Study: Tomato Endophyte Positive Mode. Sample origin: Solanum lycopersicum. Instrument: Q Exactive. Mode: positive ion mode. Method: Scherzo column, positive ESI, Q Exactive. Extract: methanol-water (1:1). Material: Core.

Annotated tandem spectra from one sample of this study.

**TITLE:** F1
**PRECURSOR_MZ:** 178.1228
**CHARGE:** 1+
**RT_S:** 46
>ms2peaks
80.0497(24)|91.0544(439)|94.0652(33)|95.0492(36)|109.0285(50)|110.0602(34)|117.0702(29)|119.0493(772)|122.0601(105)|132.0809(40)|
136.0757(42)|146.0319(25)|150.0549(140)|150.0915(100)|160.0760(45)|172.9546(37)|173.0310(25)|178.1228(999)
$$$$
Ion formula C11H16NO+; adduct and structure open. Confidence 1.00.
Assigned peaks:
- 91.0544 C7H7+ (loss of C4H9NO)
- 94.0652 C6H8N+ (loss of C5H8O)
- 95.0492 C6H7O+ (loss of C5H9N)
- 110.0602 C6H8NO+ (loss of C5H8)
- 119.0493 C8H7O+ (loss of C3H9N)
- 122.0601 C7H8NO+ (loss of C4H8)
- 132.0809 C9H10N+ (loss of C2H6O)
- 136.0757 C8H10NO+ (loss of C3H6)
- 150.0915 C9H12NO+ (loss of C2H4)
- 178.1228 C11H16NO+ precursor

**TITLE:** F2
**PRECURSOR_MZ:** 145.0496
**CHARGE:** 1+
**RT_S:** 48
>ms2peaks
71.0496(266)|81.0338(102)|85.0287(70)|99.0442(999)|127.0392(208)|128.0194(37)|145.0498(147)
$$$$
Ion formula C6H9O4+; adduct and structure open. Confidence 1.00.
Assigned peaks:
- 71.0496 C4H7O+ (loss of C2H2O3)
- 81.0338 C5H5O+ (loss of CH2O2 + H2O)
- 85.0287 C4H5O2+ (loss of C2H4O2)
- 99.0442 C5H7O2+ (loss of CH2O2)
- 127.0392 C6H7O3+ (loss of H2O)
- 145.0498 C6H9O4+ precursor

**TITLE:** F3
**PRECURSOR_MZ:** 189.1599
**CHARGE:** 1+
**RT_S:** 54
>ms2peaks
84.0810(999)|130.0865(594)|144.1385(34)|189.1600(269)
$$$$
Ion formula C9H21N2O2+; adduct and structure open. Confidence 1.00.
Assigned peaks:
- 84.0810 C5H10N+
- 130.0865 C6H12NO2+ (loss of C3H9N)
- 189.1600 C9H21N2O2+ precursor

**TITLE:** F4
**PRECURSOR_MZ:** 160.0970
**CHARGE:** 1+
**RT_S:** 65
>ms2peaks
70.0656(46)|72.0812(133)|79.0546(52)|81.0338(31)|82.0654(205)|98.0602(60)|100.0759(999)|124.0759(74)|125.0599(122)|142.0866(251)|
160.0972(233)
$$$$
Likely formula C7H13NO3 ([M+H]+, ion C7H14NO3+). Confidence 0.78.
Assigned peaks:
- 70.0656 C4H8N+ (loss of C3H6O3)
- 72.0812 C4H10N+ (loss of C3H4O3)
- 79.0546 C6H7+ (loss of CH7NO3)
- 82.0654 C5H8N+ (loss of C2H6O3)
- 98.0602 C5H8NO+ (loss of C2H6O2)
- 100.0759 C5H10NO+ (loss of C2H4O2)
- 124.0759 C7H10NO+ (loss of 2 H2O)
- 125.0599 C7H9O2+ (loss of H2O + NH3)
- 142.0866 C7H12NO2+ (loss of H2O)
- 160.0972 C7H14NO3+ precursor
Ranked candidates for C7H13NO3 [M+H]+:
- 5-amino-6-hydroxyhept-6-enoic acid, C=C(O)C(N)CCCC(=O)O (0.06)
- 3-amino-5-methyl-4-oxohexanoic acid, CC(C)C(=O)C(N)CC(=O)O (0.05)
- 3-amino-7-oxoheptanoic acid, NC(CCCC=O)CC(=O)O (0.03)
- not listed (0.86)

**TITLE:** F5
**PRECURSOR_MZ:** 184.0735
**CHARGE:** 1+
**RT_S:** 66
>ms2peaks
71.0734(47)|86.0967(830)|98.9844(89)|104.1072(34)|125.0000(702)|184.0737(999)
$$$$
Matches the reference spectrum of Phosphocholine. Formula C5H15NO4P, ion [M]+, structure C[N+](C)(C)CCOP(=O)(O)O.
Assigned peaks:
- 86.0967 C5H12N+ (loss of H3PO4)
- 98.9844 H4O4P+ (loss of C5H11N)
- 104.1072 C5H14NO+ choline
- 125.0000 C2H6O4P+ (loss of C3H9N)
- 184.0737 C5H15NO4P+ precursor

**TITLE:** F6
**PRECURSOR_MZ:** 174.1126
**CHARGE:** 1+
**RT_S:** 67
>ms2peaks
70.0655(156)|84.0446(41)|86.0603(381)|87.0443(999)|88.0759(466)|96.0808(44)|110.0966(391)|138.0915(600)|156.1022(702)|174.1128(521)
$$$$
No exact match. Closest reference: a known compound, CC(CO)NCCCC(=O)O ([M+H]+ 162.1125), shifted by +12.0000 (+C). Likely C8H15NO3, observed as [M+H]+. Treat the relationship as a lead only.
Assigned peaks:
- 70.0655 C4H8N+
- 86.0603 C4H8NO+ (loss of C4H8O2)
- 87.0443 C4H7O2+ (loss of C4H9NO)
- 88.0759 C4H10NO+ (loss of C4H6O2)
- 110.0966 C7H12N+ (loss of CH2O2 + H2O)
- 138.0915 C8H12NO+ (loss of 2 H2O)
- 156.1022 C8H14NO2+ (loss of H2O)
- 174.1128 C8H16NO3+ precursor

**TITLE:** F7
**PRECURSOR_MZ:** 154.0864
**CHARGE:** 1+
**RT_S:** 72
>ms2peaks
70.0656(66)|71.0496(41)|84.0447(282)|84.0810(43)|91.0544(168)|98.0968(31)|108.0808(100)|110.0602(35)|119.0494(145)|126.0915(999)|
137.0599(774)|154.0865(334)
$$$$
Ion formula C8H12NO2+; adduct and structure open. Confidence 1.00.
Assigned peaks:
- 70.0656 C4H8N+ (loss of C4H4O2)
- 71.0496 C4H7O+ (loss of C4H5NO)
- 84.0447 C4H6NO+ (loss of C4H6O)
- 84.0810 C5H10N+ (loss of C3H2O2)
- 91.0544 C7H7+ (loss of CH5NO2)
- 108.0808 C7H10N+ (loss of CH2O2)
- 119.0494 C8H7O+ (loss of H2O + NH3)
- 126.0915 C7H12NO+ (loss of CO)
- 137.0599 C8H9O2+ (loss of NH3)
- 154.0865 C8H12NO2+ precursor

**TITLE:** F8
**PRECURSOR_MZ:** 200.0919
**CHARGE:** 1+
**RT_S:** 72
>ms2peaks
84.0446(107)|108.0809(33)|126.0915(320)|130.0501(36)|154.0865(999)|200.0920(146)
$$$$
Ion formula C9H14NO4+; adduct and structure open. Confidence 1.00.
Assigned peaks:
- 84.0446 C4H6NO+
- 126.0915 C7H12NO+ (loss of C2H2O3)
- 154.0865 C8H12NO2+ (loss of CH2O2)
- 200.0920 C9H14NO4+ precursor

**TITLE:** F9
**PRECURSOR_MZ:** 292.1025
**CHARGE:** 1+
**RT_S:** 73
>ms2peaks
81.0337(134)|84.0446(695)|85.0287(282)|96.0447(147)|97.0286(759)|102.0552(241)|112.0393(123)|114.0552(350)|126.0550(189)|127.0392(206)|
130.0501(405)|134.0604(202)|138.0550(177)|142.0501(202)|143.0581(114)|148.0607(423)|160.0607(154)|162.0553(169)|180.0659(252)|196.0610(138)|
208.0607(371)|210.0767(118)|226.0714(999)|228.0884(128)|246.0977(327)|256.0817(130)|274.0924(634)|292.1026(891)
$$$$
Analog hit: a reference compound | O=CC(NC(CCC(=O)O)C(=O)O)C(O)C(O)C(O)CO | [M+H]+ | delta -18.0106 | -H2O. Ion formula C11H18NO8+. Suggests water lost: an anhydro form, or an in-source dehydration ion of the same compound. The formula is firmer than the structure.
Assigned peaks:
- 81.0337 C5H5O+
- 84.0446 C4H6NO+
- 85.0287 C4H5O2+
- 96.0447 C5H6NO+
- 97.0286 C5H5O2+
- 102.0552 C4H8NO2+
- 112.0393 C5H6NO2+
- 114.0552 C5H8NO2+
- 126.0550 C6H8NO2+
- 127.0392 C6H7O3+
- 130.0501 C5H8NO3+
- 134.0604 C8H8NO+
- 138.0550 C7H8NO2+
- 142.0501 C6H8NO3+
- 148.0607 C5H10NO4+
- 162.0553 C9H8NO2+
- 180.0659 C9H10NO3+
- 196.0610 C9H10NO4+ (loss of C2H8O4)
- 208.0607 C10H10NO4+ (loss of CH8O4)
- 210.0767 C10H12NO4+ (loss of CH6O4)
- 226.0714 C10H12NO5+ (loss of CH6O3)
- 246.0977 C10H16NO6+ (loss of CH2O2)
- 256.0817 C11H14NO6+ (loss of 2 H2O)
- 274.0924 C11H16NO7+ (loss of H2O)
- 292.1026 C11H18NO8+ precursor

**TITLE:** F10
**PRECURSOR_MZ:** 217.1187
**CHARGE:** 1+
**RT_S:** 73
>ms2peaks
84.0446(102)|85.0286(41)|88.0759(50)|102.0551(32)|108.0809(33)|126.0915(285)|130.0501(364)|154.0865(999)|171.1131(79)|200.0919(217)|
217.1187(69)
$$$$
Likely formula C9H16N2O4 ([M+H]+, ion C9H17N2O4+). Confidence 0.99.
Assigned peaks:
- 84.0446 C4H6NO+
- 85.0286 C4H5O2+
- 88.0759 C4H10NO+
- 126.0915 C7H12NO+ (loss of C2H5NO3)
- 130.0501 C5H8NO3+ (loss of C4H9NO)
- 154.0865 C8H12NO2+ (loss of CH5NO2)
- 171.1131 C8H15N2O2+ (loss of CH2O2)
- 200.0919 C9H14NO4+ (loss of NH3)
- 217.1187 C9H17N2O4+ precursor
Ranked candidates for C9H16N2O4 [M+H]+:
- CC(=O)C(C)NC(CCC(N)=O)C(=O)O (in silico) (0.15)
- 5-amino-2-morpholin-4-yl-5-oxopentanoic acid, NC(=O)CCC(C(=O)O)N1CCOCC1 (0.13)
- not listed (0.72)

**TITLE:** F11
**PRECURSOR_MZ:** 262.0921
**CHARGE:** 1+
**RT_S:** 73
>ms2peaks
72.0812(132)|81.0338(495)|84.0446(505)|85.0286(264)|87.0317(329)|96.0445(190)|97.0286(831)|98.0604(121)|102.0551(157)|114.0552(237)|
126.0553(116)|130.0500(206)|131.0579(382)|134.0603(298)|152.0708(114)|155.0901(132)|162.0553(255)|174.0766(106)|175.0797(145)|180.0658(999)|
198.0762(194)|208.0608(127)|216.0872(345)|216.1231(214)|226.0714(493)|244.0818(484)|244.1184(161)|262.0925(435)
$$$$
Ion formula C10H16NO7+; adduct and structure open. Confidence 0.94.
Assigned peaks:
- 72.0812 C4H10N+
- 81.0338 C5H5O+
- 84.0446 C4H6NO+
- 85.0286 C4H5O2+
- 96.0445 C5H6NO+
- 97.0286 C5H5O2+
- 98.0604 C5H8NO+
- 102.0551 C4H8NO2+
- 114.0552 C5H8NO2+
- 126.0553 C6H8NO2+
- 130.0500 C5H8NO3+
- 134.0603 C8H8NO+
- 152.0708 C8H10NO2+
- 162.0553 C9H8NO2+
- 174.0766 C7H12NO4+ (loss of C3H4O3)
- 180.0658 C9H10NO3+ (loss of CH6O4)
- 198.0762 C9H12NO4+ (loss of CH2O2 + H2O)
- 208.0608 C10H10NO4+ (loss of 3 H2O)
- 216.0872 C9H14NO5+ (loss of CH2O2)
- 226.0714 C10H12NO5+ (loss of 2 H2O)
- 244.0818 C10H14NO6+ (loss of H2O)
- 262.0925 C10H16NO7+ precursor

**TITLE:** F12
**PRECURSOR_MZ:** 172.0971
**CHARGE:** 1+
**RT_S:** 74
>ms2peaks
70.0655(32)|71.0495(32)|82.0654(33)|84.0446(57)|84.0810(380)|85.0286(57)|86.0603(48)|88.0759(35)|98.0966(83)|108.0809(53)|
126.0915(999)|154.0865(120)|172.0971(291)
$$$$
Ion formula C8H14NO3+; adduct and structure open. Likely class: Carboxylic acids and derivatives. Possibly formed in the source. Confidence 1.00.
Assigned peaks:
- 84.0446 C4H6NO+ (loss of C4H8O2)
- 84.0810 C5H10N+ (loss of C3H4O3)
- 85.0286 C4H5O2+ (loss of C4H9NO)
- 86.0603 C4H8NO+ (loss of C4H6O2)
- 98.0966 C6H12N+ (loss of C2H2O3)
- 108.0809 C7H10N+ (loss of CH2O2 + H2O)
- 126.0915 C7H12NO+ (loss of CH2O2)
- 154.0865 C8H12NO2+ (loss of H2O)
- 172.0971 C8H14NO3+ precursor

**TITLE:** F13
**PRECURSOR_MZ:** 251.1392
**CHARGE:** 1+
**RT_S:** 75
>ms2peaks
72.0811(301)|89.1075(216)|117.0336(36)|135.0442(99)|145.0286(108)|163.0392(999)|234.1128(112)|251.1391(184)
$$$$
[M+H]+, C13H18N2O3, NCCCCNC(=O)C=Cc1ccc(O)c(O)c1, Caffeoyl putrescin [level 2].
Assigned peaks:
- 72.0811 C4H10N+ (*CCCCN)
- 89.1075 C4H13N2+ (*NCCCCN)
- 117.0336 C8H5O+
- 135.0442 C8H7O2+ (*C=Cc1ccc(O)c(O)c1)
- 163.0392 C9H7O3+ caffeoyl acylium
- 234.1128 C13H16NO3+ (loss of NH3)
- 251.1391 C13H19N2O3+ precursor

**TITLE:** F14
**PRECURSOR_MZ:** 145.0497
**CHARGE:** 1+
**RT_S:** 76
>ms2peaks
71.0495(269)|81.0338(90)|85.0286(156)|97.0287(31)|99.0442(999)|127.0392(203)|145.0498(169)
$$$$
Ion formula C6H9O4+; adduct and structure open. Confidence 1.00.
Assigned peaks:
- 71.0495 C4H7O+ (loss of C2H2O3)
- 81.0338 C5H5O+ (loss of CH2O2 + H2O)
- 85.0286 C4H5O2+ (loss of C2H4O2)
- 99.0442 C5H7O2+ (loss of CH2O2)
- 127.0392 C6H7O3+ (loss of H2O)
- 145.0498 C6H9O4+ precursor

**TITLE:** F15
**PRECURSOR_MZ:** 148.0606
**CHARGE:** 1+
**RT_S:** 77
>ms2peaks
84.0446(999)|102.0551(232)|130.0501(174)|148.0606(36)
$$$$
C5H9NO4, seen as [M+H]+; assigned to glutamic acid, NC(CCC(=O)O)C(=O)O. Confidence 0.94.
Assigned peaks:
- 84.0446 C4H6NO+ (loss of CH2O2 + H2O)
- 102.0551 C4H8NO2+ (loss of CH2O2)
- 130.0501 C5H8NO3+ (loss of H2O)
- 148.0606 C5H10NO4+ precursor
Ranked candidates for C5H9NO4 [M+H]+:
- glutamic acid, NC(CCC(=O)O)C(=O)O (0.94)
- not listed (0.06)

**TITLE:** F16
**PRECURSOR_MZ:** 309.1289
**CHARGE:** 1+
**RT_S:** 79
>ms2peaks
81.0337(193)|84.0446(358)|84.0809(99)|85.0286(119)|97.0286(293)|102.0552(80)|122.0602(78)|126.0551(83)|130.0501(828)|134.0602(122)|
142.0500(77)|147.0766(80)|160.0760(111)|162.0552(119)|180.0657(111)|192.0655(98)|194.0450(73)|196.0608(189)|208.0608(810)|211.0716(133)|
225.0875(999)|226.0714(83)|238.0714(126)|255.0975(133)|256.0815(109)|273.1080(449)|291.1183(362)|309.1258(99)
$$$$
Likely formula C11H20N2O8 ([M+H]+, ion C11H21N2O8+). Likely class: Carboxylic acids and derivatives. Confidence 0.96.
Assigned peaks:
- 81.0337 C5H5O+
- 84.0446 C4H6NO+
- 84.0809 C5H10N+
- 85.0286 C4H5O2+
- 97.0286 C5H5O2+
- 102.0552 C4H8NO2+
- 122.0602 C7H8NO+
- 126.0551 C6H8NO2+
- 130.0501 C5H8NO3+
- 134.0602 C8H8NO+
- 142.0500 C6H8NO3+
- 147.0766 C5H11N2O3+
- 160.0760 C10H10NO+
- 162.0552 C9H8NO2+
- 180.0657 C9H10NO3+
- 192.0655 C10H10NO3+
- 194.0450 C9H8NO4+
- 196.0608 C9H10NO4+
- 208.0608 C10H10NO4+
- 211.0716 C9H11N2O4+ (loss of C2H10O4)
- 225.0875 C10H13N2O4+ (loss of CH8O4)
- 226.0714 C10H12NO5+ (loss of CH9NO3)
- 238.0714 C11H12NO5+ (loss of H9NO3)
- 255.0975 C11H15N2O5+ (loss of 3 H2O)
- 256.0815 C11H14NO6+ (loss of 2 H2O + NH3)
- 273.1080 C11H17N2O6+ (loss of 2 H2O)
- 291.1183 C11H19N2O7+ (loss of H2O)
Ranked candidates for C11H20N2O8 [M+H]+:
- NC(=O)CCC(NCC(=O)C(O)C(O)C(O)CO)C(=O)O (0.45)
- NC(=O)CCC(NC(C=O)C(O)C(O)C(O)CO)C(=O)O (in silico) (0.03)
- not listed (0.52)

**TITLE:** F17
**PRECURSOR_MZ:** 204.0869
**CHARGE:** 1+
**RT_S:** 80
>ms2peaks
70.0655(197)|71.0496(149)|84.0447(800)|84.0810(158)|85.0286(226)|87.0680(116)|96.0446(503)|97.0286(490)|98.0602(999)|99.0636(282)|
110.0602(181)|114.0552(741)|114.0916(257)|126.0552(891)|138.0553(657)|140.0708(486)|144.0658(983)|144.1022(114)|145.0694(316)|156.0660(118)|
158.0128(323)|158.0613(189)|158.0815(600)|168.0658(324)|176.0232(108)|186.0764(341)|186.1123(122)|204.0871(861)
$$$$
Ion formula C8H14NO5+; adduct and structure open. Confidence 0.99.
Assigned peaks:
- 70.0655 C4H8N+
- 71.0496 C4H7O+
- 84.0447 C4H6NO+
- 84.0810 C5H10N+
- 85.0286 C4H5O2+
- 96.0446 C5H6NO+
- 97.0286 C5H5O2+
- 98.0602 C5H8NO+
- 110.0602 C6H8NO+ (loss of C2H6O4)
- 114.0552 C5H8NO2+ (loss of C3H6O3)
- 114.0916 C6H12NO+ (loss of C2H2O4)
- 126.0552 C6H8NO2+ (loss of C2H6O3)
- 138.0553 C7H8NO2+ (loss of CH6O3)
- 140.0708 C7H10NO2+ (loss of CH2O2 + H2O)
- 144.0658 C6H10NO3+ (loss of C2H4O2)
- 156.0660 C7H10NO3+ (loss of CH4O2)
- 158.0815 C7H12NO3+ (loss of CH2O2)
- 168.0658 C8H10NO3+ (loss of 2 H2O)
- 186.0764 C8H12NO4+ (loss of H2O)
- 204.0871 C8H14NO5+ precursor

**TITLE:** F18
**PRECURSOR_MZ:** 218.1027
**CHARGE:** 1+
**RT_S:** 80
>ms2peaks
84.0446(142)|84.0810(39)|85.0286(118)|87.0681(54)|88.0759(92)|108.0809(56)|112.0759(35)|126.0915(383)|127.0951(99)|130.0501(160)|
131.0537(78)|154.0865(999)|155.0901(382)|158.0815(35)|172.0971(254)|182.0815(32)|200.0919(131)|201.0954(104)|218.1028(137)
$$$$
Likely formula C9H15NO5 ([M+H]+, ion C9H16NO5+). Likely class: Carboxylic acids and derivatives. Confidence 0.94.
Assigned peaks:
- 84.0446 C4H6NO+
- 85.0286 C4H5O2+
- 88.0759 C4H10NO+
- 108.0809 C7H10N+
- 126.0915 C7H12NO+ (loss of C2H4O4)
- 130.0501 C5H8NO3+ (loss of C4H8O2)
- 154.0865 C8H12NO2+ (loss of CH2O2 + H2O)
- 172.0971 C8H14NO3+ (loss of CH2O2)
- 200.0919 C9H14NO4+ (loss of H2O)
- 218.1028 C9H16NO5+ precursor
Ranked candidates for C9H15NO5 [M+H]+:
- CC(=O)C(C)NC(CCC(=O)O)C(=O)O (in silico) (0.18)
- not listed (0.82)

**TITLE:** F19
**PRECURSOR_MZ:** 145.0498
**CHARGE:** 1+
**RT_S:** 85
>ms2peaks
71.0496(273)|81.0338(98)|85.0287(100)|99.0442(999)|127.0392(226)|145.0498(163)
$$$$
Ion formula C6H9O4+; adduct and structure open. Confidence 1.00.
Assigned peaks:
- 71.0496 C4H7O+ (loss of C2H2O3)
- 81.0338 C5H5O+ (loss of CH2O2 + H2O)
- 85.0287 C4H5O2+ (loss of C2H4O2)
- 99.0442 C5H7O2+ (loss of CH2O2)
- 127.0392 C6H7O3+ (loss of H2O)
- 145.0498 C6H9O4+ precursor

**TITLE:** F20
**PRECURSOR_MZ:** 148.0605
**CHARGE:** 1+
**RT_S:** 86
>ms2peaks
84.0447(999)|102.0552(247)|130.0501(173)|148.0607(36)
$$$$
C5H9NO4, seen as [M+H]+; assigned to glutamic acid, NC(CCC(=O)O)C(=O)O. Confidence 0.94.
Assigned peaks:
- 84.0447 C4H6NO+ (loss of CH2O2 + H2O)
- 102.0552 C4H8NO2+ (loss of CH2O2)
- 130.0501 C5H8NO3+ (loss of H2O)
- 148.0607 C5H10NO4+ precursor
Ranked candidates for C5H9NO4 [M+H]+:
- glutamic acid, NC(CCC(=O)O)C(=O)O (0.94)
- not listed (0.06)

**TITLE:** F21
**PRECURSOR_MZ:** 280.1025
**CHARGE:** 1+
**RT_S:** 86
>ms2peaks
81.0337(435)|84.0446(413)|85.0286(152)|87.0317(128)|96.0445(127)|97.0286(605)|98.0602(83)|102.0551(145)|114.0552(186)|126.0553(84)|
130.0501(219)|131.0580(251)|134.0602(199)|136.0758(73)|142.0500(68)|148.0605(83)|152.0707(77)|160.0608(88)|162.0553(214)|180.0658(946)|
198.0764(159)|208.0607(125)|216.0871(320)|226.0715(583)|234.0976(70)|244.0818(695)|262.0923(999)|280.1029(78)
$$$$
Likely formula C10H17NO8 ([M+H]+, ion C10H18NO8+). Confidence 0.98.
Assigned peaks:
- 81.0337 C5H5O+
- 84.0446 C4H6NO+
- 85.0286 C4H5O2+
- 96.0445 C5H6NO+
- 97.0286 C5H5O2+
- 98.0602 C5H8NO+
- 102.0551 C4H8NO2+
- 114.0552 C5H8NO2+
- 126.0553 C6H8NO2+
- 130.0501 C5H8NO3+
- 134.0602 C8H8NO+
- 136.0758 C8H10NO+
- 142.0500 C6H8NO3+
- 148.0605 C5H10NO4+
- 152.0707 C8H10NO2+
- 160.0608 C6H10NO4+
- 162.0553 C9H8NO2+
- 180.0658 C9H10NO3+
- 198.0764 C9H12NO4+ (loss of CH6O4)
- 208.0607 C10H10NO4+ (loss of H8O4)
- 216.0871 C9H14NO5+ (loss of CH2O2 + H2O)
- 226.0715 C10H12NO5+ (loss of 3 H2O)
- 234.0976 C9H16NO6+ (loss of CH2O2)
- 244.0818 C10H14NO6+ (loss of 2 H2O)
- 262.0923 C10H16NO7+ (loss of H2O)
- 280.1029 C10H18NO8+ precursor
Ranked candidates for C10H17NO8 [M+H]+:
- O=C(O)CCC(NCC1(O)OCC(O)C1O)C(=O)O (in silico) (0.07)
- O=C(O)CCC(NCC(=O)C(O)C(O)CO)C(=O)O (in silico) (0.04)
- NC(CCC(=O)O)C(=O)OCC1OC(O)C(O)C1O (0.04)
- not listed (0.85)

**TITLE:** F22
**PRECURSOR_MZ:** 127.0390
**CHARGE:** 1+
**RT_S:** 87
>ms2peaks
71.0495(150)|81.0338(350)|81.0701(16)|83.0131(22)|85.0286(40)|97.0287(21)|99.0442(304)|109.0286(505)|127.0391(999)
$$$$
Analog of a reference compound (Cc1cc(O)c(C)o1); mass difference +13.9793, +O -H2. Formula C6H6O3, [M+H]+. Suggests CH2 oxidized to a carbonyl. The scaffold is a hypothesis. Co-elutes with F19, which gives this ion as a fragment: possibly formed in the source.
Assigned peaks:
- 71.0495 C4H7O+ (loss of C2O2)
- 81.0338 C5H5O+ (loss of CH2O2)
- 83.0131 C4H3O2+ (loss of C2H4O)
- 85.0286 C4H5O2+ (loss of C2H2O)
- 99.0442 C5H7O2+ (loss of CO)
- 109.0286 C6H5O2+ (loss of H2O)
- 127.0391 C6H7O3+ precursor
